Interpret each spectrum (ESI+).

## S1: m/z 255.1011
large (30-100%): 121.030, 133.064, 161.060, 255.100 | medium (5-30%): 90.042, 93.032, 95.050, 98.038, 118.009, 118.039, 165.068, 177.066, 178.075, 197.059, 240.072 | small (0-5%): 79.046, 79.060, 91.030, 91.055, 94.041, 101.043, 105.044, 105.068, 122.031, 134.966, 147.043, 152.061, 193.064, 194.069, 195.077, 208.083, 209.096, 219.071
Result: Ion C16H15O3+, likely [M+H]+ of C16H14O3; structure open. Likely class: Linear 1,3-diarylpropanoids. RT 208 s.
Ranked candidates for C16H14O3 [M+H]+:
  2'-Hydroxy-4-methoxychalcone, COc1ccc(C=CC(=O)c2ccccc2O)cc1: 0.11
  1-(4-hydroxyphenyl)-3-(4-methoxyphenyl)prop-2-en-1-one, COc1ccc(C=CC(=O)c2ccc(O)cc2)cc1: 0.05
  something else: 0.84
Assigned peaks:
  93.032: C6H5O+ (loss of C10H10O2)
  95.050: C6H7O+ (loss of C10H8O2)
  105.068: C8H9+ (loss of C8H6O3)
  121.030: C7H5O2+ (loss of C9H10O)
  133.064: C9H9O+ (loss of C7H6O2)
  161.060: C10H9O2+ (loss of C6H6O)
  197.059: C13H9O2+ (loss of C3H6O)
  209.096: C15H13O+ (loss of CH2O2)
  255.100: C16H15O3+ (precursor)

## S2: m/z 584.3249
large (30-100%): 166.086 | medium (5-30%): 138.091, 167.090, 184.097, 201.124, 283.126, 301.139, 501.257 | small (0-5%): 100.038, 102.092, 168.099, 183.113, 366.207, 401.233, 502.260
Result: Ion formula C27H46N5O9+; adduct and structure open. RT 141 s.
Assigned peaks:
  138.091: C8H12NO+
  166.086: C9H12NO2+
  184.097: C9H14NO3+
  201.124: C9H17N2O3+
  301.139: C13H21N2O6+

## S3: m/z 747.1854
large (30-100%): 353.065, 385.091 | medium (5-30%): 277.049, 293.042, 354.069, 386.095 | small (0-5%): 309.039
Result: Ion formula C36H36NaO16+; adduct and structure open. Likely class: Benzene and substituted derivatives. RT 221 s.
Ranked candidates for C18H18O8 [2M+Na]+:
  methyl asterrate, COC(=O)c1cc(O)cc(OC)c1Oc1cc(C)cc(O)c1C(=O)OC: 0.12
  Pestalotether D, COC(=O)c1cc(OC)cc(O)c1Oc1cc(C)cc(O)c1C(=O)OC: 0.08
  COC(=O)c1cc(O)c(C)cc1Oc1c(OC)cc(O)cc1C(=O)OC: 0.03
  something else: 0.77

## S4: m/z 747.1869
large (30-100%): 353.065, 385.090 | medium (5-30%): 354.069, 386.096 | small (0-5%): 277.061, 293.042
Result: Ion formula C36H36NaO16+; adduct and structure open. Likely class: Benzene and substituted derivatives. RT 225 s.

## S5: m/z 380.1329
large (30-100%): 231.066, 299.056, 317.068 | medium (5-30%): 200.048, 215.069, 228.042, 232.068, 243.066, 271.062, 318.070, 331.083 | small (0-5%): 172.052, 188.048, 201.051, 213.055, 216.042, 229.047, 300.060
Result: Pestalotether D, COC(=O)c1cc(OC)cc(O)c1Oc1cc(C)cc(O)c1C(=O)OC; C18H18O8, [M+NH4]+. No standard was run. Likely class: Benzene and substituted derivatives. RT 221 s.
Ranked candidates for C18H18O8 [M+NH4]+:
  Pestalotether D, COC(=O)c1cc(OC)cc(O)c1Oc1cc(C)cc(O)c1C(=O)OC: 1.00
  something else: 0.00
Assigned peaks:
  215.069: C13H11O3+ (loss of C5H11NO5)
  231.066: C13H11O4+ (loss of C5H11NO4)
  243.066: C14H11O4+ (loss of C4H11NO4)
  271.062: C15H11O5+ (loss of C3H11NO3)
  299.056: C16H11O6+ (loss of C2H11NO2)
  317.068: C16H13O7+ (loss of C2H9NO)
  331.083: C17H15O7+ (loss of CH7NO)

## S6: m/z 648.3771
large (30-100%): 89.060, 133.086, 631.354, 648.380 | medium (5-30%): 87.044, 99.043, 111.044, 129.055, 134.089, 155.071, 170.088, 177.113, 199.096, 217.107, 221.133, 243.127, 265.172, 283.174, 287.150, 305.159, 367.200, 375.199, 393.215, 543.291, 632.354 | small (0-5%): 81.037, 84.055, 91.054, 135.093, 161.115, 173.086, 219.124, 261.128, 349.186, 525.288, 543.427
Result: Ion C28H58NO15+, likely [M+NH4]+ of C28H54O15; structure open. RT 130 s.
Ranked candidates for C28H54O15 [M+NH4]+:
  OCCOCCOCCOCCOCCOCCOC1COC2C(OCCOCCOCCOCCOCCO)COC12 (in silico): 0.08
  O=C(O)CCCCC(=O)OCCOCCOCCOCCOCCOCCOCCOCCOCCOCCOCCO: 0.05
  something else: 0.87
Assigned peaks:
  87.044: C4H7O2+
  89.060: C4H9O2+
  99.043: C5H7O2+
  111.044: C6H7O2+
  129.055: C6H9O3+
  133.086: C6H13O3+
  155.071: C8H11O3+
  177.113: C8H17O4+
  199.096: C10H15O4+
  217.107: C10H17O5+
  219.124: C10H19O5+
  221.133: C17H17+
  261.128: C19H17O+
  283.174: C12H27O7+
  287.150: C14H23O6+
  305.159: C14H25O7+
  349.186: C16H29O8+
  367.200: C16H31O9+
  631.354: C28H55O15+ (loss of NH3)
  648.380: C28H58NO15+ (precursor)

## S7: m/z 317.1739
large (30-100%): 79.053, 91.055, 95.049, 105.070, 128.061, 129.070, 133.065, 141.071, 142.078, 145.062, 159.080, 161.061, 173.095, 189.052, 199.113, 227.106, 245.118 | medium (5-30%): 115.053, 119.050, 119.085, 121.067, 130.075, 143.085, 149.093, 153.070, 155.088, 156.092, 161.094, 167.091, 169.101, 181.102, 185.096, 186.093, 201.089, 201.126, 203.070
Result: Ion formula C19H25O4+; adduct and structure open. RT 168 s.
Assigned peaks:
  79.053: C6H7+
  91.055: C7H7+
  95.049: C6H7O+
  105.070: C8H9+
  115.053: C9H7+
  119.050: C8H7O+ (loss of C11H18O3)
  119.085: C9H11+ (loss of C10H14O4)
  129.070: C10H9+ (loss of C9H16O4)
  133.065: C9H9O+ (loss of C10H16O3)
  141.071: C11H9+ (loss of C8H16O4)
  143.085: C11H11+ (loss of C8H14O4)
  153.070: C12H9+ (loss of C7H16O4)
  159.080: C11H11O+ (loss of C8H14O3)
  161.061: C10H9O2+ (loss of C9H16O2)
  169.101: C13H13+ (loss of C6H12O4)
  173.095: C12H13O+ (loss of C7H12O3)
  181.102: C14H13+ (loss of C5H12O4)
  185.096: C13H13O+ (loss of C6H12O3)
  199.113: C14H15O+ (loss of C5H10O3)
  201.089: C13H13O2+ (loss of C6H12O2)
  201.126: C14H17O+ (loss of C5H8O3)
  203.070: C12H11O3+ (loss of C7H14O)
  227.106: C15H15O2+ (loss of C4H10O2)
  245.118: C15H17O3+ (loss of C4H8O)

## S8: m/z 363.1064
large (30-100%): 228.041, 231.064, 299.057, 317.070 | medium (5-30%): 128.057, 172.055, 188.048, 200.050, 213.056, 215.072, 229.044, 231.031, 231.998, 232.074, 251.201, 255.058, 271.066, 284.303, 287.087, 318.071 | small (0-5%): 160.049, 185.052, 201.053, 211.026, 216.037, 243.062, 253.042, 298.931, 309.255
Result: [M+H]+ of C18H18O8: Pestalotether D, COC(=O)c1cc(OC)cc(O)c1Oc1cc(C)cc(O)c1C(=O)OC, or an isomer much like it. Likely class: Benzene and substituted derivatives. RT 223 s.
Ranked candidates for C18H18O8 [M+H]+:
  Pestalotether D, COC(=O)c1cc(OC)cc(O)c1Oc1cc(C)cc(O)c1C(=O)OC: 0.44
  methyl asterrate, COC(=O)c1cc(O)cc(OC)c1Oc1cc(C)cc(O)c1C(=O)OC: 0.11
  Pestalotether E, COC(=O)c1cc(OC)cc(Oc2cc(C)cc(O)c2C(=O)OC)c1O: 0.08
  something else: 0.37
Assigned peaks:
  213.056: C13H9O3+ (loss of C5H10O5)
  215.072: C13H11O3+ (loss of C5H8O5)
  231.031: C12H7O5+ (loss of C6H12O3)
  231.064: C13H11O4+ (loss of C5H8O4)
  299.057: C16H11O6+ (loss of C2H8O2)

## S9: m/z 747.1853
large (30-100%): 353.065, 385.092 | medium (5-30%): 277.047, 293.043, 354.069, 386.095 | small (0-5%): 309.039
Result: Ion formula C36H36NaO16+; adduct and structure open. Likely class: Benzene and substituted derivatives. RT 223 s.
Ranked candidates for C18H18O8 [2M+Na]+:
  methyl asterrate, COC(=O)c1cc(O)cc(OC)c1Oc1cc(C)cc(O)c1C(=O)OC: 0.12
  Pestalotether D, COC(=O)c1cc(OC)cc(O)c1Oc1cc(C)cc(O)c1C(=O)OC: 0.08
  COC(=O)c1cc(O)c(C)cc1Oc1c(OC)cc(O)cc1C(=O)OC: 0.03
  something else: 0.77

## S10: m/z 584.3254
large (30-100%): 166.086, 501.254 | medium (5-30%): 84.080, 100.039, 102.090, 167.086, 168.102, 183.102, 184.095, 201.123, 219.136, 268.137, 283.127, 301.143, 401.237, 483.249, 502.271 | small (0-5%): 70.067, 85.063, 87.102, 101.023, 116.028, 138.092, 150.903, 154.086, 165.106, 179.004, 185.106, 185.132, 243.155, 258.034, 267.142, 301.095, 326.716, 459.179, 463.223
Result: Ion formula C27H46N5O9+; adduct and structure open. RT 132 s.
Assigned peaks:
  70.067: C4H8N+
  84.080: C5H10N+
  100.039: C4H6NO2+
  138.092: C8H12NO+
  166.086: C9H12NO2+
  167.086: C13H11+
  168.102: C9H14NO2+
  183.102: C10H15O3+
  184.095: C4H14N3O5+
  185.132: C14H17+
  201.123: C9H17N2O3+
  401.237: C18H33N4O6+ (loss of C9H13NO3)
  483.249: C22H35N4O8+ (loss of C5H11NO)

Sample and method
Mass spectrometer: Maxis II HD Bruker q-TOF
Sample: material: 2-(4-methoxyphenyl)-2,3-dihydrochromen-4-one; run type: standard
Dataset: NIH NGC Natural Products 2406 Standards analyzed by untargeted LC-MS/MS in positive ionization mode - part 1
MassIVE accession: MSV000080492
